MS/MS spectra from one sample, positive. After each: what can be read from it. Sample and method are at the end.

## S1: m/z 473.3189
473.3213[67] C29H46O3P+ precursor, 471.3360[6], 418.2606[11], 417.2553[66] C25H38O3P+ (C4H8 lost), 363.1995[5], 362.1973[26], 361.1944[100] C21H30O3P+ (C8H16 lost), 361.1170[5], 306.1337[16], 305.1291[53], 250.0734[10], 249.0681[56] C13H14O3P+, 173.0368[4]
Annotation: Likely formula C29H45O3P ([M+H]+, ion C29H46O3P+). Likely class: Benzene and substituted derivatives. Confidence 0.93. RT = 8.4 min.
Structure candidates for C29H45O3P [M+H]+, most likely first: 0.25 CC(C)(C)c1ccc(OP(C)(=O)Oc2ccc(C(C)(C)C)cc2C(C)(C)C)c(C(C)(C)C)c1; 0.14 bis(2,4-ditert-butylphenyl) methyl phosphite, COP(Oc1ccc(C(C)(C)C)cc1C(C)(C)C)Oc1ccc(C(C)(C)C)cc1C(C)(C)C; 0.11 Cc1cc(C(C)(C)C)c(OP(O)Oc2ccc(C(C)(C)C)cc2C(C)(C)C)c(C(C)(C)C)c1; 0.50 none of these

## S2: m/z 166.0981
166.0974[100] C8H12N3O+ precursor, 148.0872[3], 125.0894[4], 125.0594[4], 124.0870[84] C6H10N3+ (C2H2O lost), 122.0854[4], 84.0467[7]
Annotation: Likely formula C8H11N3O ([M+H]+, ion C8H12N3O+). Likely class: Organonitrogen compounds. Confidence 0.98. RT = 10.4 min.
Structure candidates for C8H11N3O [M+H]+, most likely first: 0.05 N-(4,6-dimethylpyrimidin-2-yl)acetamide, CC(=O)Nc1nc(C)cc(C)n1; 0.05 N-(2,5-dimethylpyrimidin-4-yl)acetamide, CC(=O)Nc1nc(C)ncc1C (in silico); 0.90 none of these

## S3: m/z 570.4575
570.4595[100] C29H64NO9+ precursor, 568.4498[2], 555.4366[3], 554.4371[17], 553.4319[50] C29H61O9+ (NH3 lost), 509.4028[2], 372.2355[5], 371.2277[12] C16H35O9+ (C13H29N lost), 271.2620[4], 221.1409[3], 183.2096[4], 177.1114[14], 133.0868[20] C6H13O3+, 127.1478[2] C9H19+, 113.1333[4] C8H17+, 99.1176[2] C7H15+, 89.0602[30] C4H9O2+, 85.1010[4] C6H13+
Annotation: Likely formula C29H60O9 ([M+NH4]+, ion C29H64NO9+). Likely class: Organooxygen compounds. Confidence 0.96. RT = 6.8 min.
Structure candidates for C29H60O9 [M+NH4]+, most likely first: 0.33 CCCCCCCCCCCCCOCCOCCOCCOCCOCCOCCOCCOCCO; 0.07 CC(C)CCCCCCCCCCOCCOCCOCCOCCOCCOCCOCCOCCO; 0.60 none of these

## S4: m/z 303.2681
303.2676[78] C21H35O+ precursor, 286.2607[15], 285.2599[15] C21H33+ (H2O lost), 175.1457[14], 137.0979[21], 133.0996[26], 131.0857[16] C10H11+ (C11H24O lost), 123.0767[36], 121.1014[26] C9H13+ (C12H22O lost), 119.0858[19] C9H11+ (C12H24O lost), 111.1158[15], 109.0994[25], 97.1021[33] C7H13+, 95.0856[21] C7H11+, 93.0696[18] C7H9+, 83.0850[20] C6H11+, 81.0696[25] C6H9+, 81.0343[100] C5H5O+
Annotation: The ion is C21H35O+. Confidence 1.00. RT = 7.3 min

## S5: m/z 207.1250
207.1239[100] C10H15N4O+ precursor, 191.1500[2], 167.0957[4], 166.1137[11], 166.0964[17], 165.1140[82] C8H13N4+ (C2H2O lost), 150.0707[4], 149.0908[2], 148.0870[49] C8H10N3+ (C2H5NO lost), 125.0971[4] C8H13O+ (C2H2N4 lost), 125.0735[8], 124.0875[14] C6H10N3+ (C4H5NO lost), 84.0476[4], 83.0612[10] C4H7N2+ (C6H8N2O lost)
Annotation: Likely formula C10H14N4O ([M+H]+, ion C10H15N4O+). Confidence 0.80. RT = 10.4 min

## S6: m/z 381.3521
381.3521[100] C28H45+ precursor, 255.2124[5] C19H27+ (C9H18 lost), 213.1656[3] C16H21+ (C12H24 lost), 173.1355[5], 161.1333[3] C12H17+, 160.1182[3], 159.1166[13], 147.1175[8] C11H15+, 145.1013[15] C11H13+, 137.1347[3], 133.1004[8], 131.0873[4], 111.1166[3] C8H15+, 107.0862[3] C8H11+, 105.0702[3] C8H9+, 97.1022[3] C7H13+, 85.1011[5] C6H13+, 81.0708[10] C6H9+
Annotation: The ion is C28H45+. Likely class: Steroids and steroid derivatives. Confidence 0.97. RT = 8.1 min

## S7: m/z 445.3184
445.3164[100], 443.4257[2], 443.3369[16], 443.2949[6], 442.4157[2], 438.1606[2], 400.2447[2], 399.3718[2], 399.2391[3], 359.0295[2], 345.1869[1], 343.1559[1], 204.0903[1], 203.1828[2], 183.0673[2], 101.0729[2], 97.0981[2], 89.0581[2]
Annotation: Not annotated. RT = 9.9 min

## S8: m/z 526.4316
526.4321[100] C27H60NO8+ precursor, 523.6080[5], 511.4156[6], 510.4089[22], 509.4055[81] C27H57O8+ (NH3 lost), 327.2026[43] C14H31O8+ (C13H29N lost), 316.2948[3], 315.2921[4], 283.1853[3], 227.2360[5], 221.1378[4], 183.2114[4] C13H27+, 178.1152[3], 177.1151[16] C11H15NO+•, 133.0872[35], 113.1335[4] C8H17+, 89.0607[28], 85.1015[4] C6H13+
Annotation: Likely formula C27H56O8 ([M+NH4]+, ion C27H60NO8+). Likely class: Organooxygen compounds. Confidence 0.91. RT = 6.8 min.
Structure candidates for C27H56O8 [M+NH4]+, most likely first: 0.23 CCCCCCCCCCCCCOCCOCCOCCOCCOCCOCCOCCO; 0.16 CC(C)CCCCCCCCCCOCCOCCOCCOCCOCCOCCOCCO; 0.61 none of these

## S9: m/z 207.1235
207.1246[100] C10H15N4O+ precursor, 167.0993[1], 166.0982[14] C8H12N3O+ (C2H3N lost), 165.1140[38] C8H13N4+ (C2H2O lost), 148.0871[8] C8H10N3+ (C2H5NO lost), 125.0715[1], 124.0885[3], 83.0606[1]
Annotation: The ion is C10H15N4O+. Confidence 0.92. RT = 8.7 min

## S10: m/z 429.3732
429.3727[100] C29H49O2+ precursor, 427.3957[4], 427.3057[9], 247.1710[2] C16H23O2+ (C13H26 lost), 219.1401[4] C14H19O2+, 205.1222[7] C13H17O2+, 201.1306[2], 191.1093[4], 177.0934[3], 175.1128[2], 166.0943[6], 165.0920[48] C10H13O2+, 163.1113[6], 149.0984[3], 137.0966[4] C9H13O+, 135.0807[2] C9H11O+, 97.1012[3] C7H13+, 81.0711[2] C6H9+
Annotation: The ion is C29H49O2+. Confidence 0.99. RT = 9.1 min

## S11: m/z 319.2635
319.2664[72] C21H35O2+ precursor, 223.1708[13] C14H23O2+ (C7H12 lost), 203.1759[8], 183.1421[10], 175.1500[17], 161.1310[12], 149.1307[13], 147.1148[9], 145.0870[8], 139.0758[10] C8H11O2+ (C13H24 lost), 133.1013[14] C10H13+ (C11H22O2 lost), 121.1023[9] C9H13+ (C12H22O2 lost), 113.0601[100] C6H9O2+, 109.1000[9], 95.0869[18] C7H11+, 95.0501[18] C6H7O+, 87.0455[32], 81.0707[10] C6H9+
Annotation: The ion is C21H35O2+. Confidence 0.98. RT = 7.1 min.
Structure candidates for C21H34O2 [M+H]+, most likely first: 0.33 3alpha-hydroxy-5alpha-pregnan-20-one, CC(=O)C1CCC2C3CCC4CC(O)CCC4(C)C3CCC12C; 0.11 COC(=O)C1(C)CCCC2(C)C3CCC(C(C)C)=CC3CCC12; 0.08 CC(=O)OC1CCC2C3CCC4CCCCC4(C)C3CCC12C; 0.48 none of these

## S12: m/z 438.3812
438.3804[10] C23H52NO6+ precursor, 423.3448[5], 422.3568[28], 421.3529[100] C23H49O6+ (NH3 lost), 271.2668[4], 241.1494[2], 240.1564[6], 239.1498[52] C10H23O6+ (C13H29N lost), 232.9781[2], 195.1229[3], 191.1787[3], 183.2080[9], 177.1125[5], 151.0943[3], 133.0865[18], 99.1183[4], 89.0606[24], 85.1025[3]
Annotation: Likely formula C23H48O6 ([M+NH4]+, ion C23H52NO6+). Likely class: Organooxygen compounds. Confidence 0.96. RT = 6.9 min.
Structure candidates for C23H48O6 [M+NH4]+, most likely first: 0.37 2-[2-[2-[2-(2-tridecoxyethoxy)ethoxy]ethoxy]ethoxy]ethanol, CCCCCCCCCCCCCOCCOCCOCCOCCOCCO; 0.03 CCCCCCCCCCC(C)COCCOCCOCCOCCOCCO (in silico); 0.60 none of these

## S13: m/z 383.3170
306.2871[37], 305.2838[87] C21H37O+ (C2H6O3 lost), 287.2739[100] C21H35+ (C2H8O4 lost), 245.2265[22], 205.1953[22] C15H25+ (C8H18O4 lost), 175.1488[21] C13H19+, 165.1642[24] C12H21+, 161.1328[22] C12H17+, 147.1176[24] C11H15+, 135.1167[52] C10H15+, 133.1021[22] C10H13+, 123.1167[37] C9H15+, 121.1024[71] C9H13+, 109.1016[41] C8H13+, 107.0827[24], 95.0860[94] C7H11+, 83.0864[24] C6H11+, 81.0701[55] C6H9+
Annotation: Likely formula C23H42O4 ([M+H]+, ion C23H43O4+). Likely class: Fatty Acyls. Confidence 0.93. RT = 7.2 min.
Structure candidates for C23H42O4 [M+H]+, most likely first: 0.37 2,4-dihydroxyhenicosa-12,15-dienyl acetate, CCCCCC=CCC=CCCCCCCCC(O)CC(O)COC(C)=O; 0.63 none of these

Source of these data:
MS platform: maXis
This injection: run type: blank
Study: Danone fermentation study
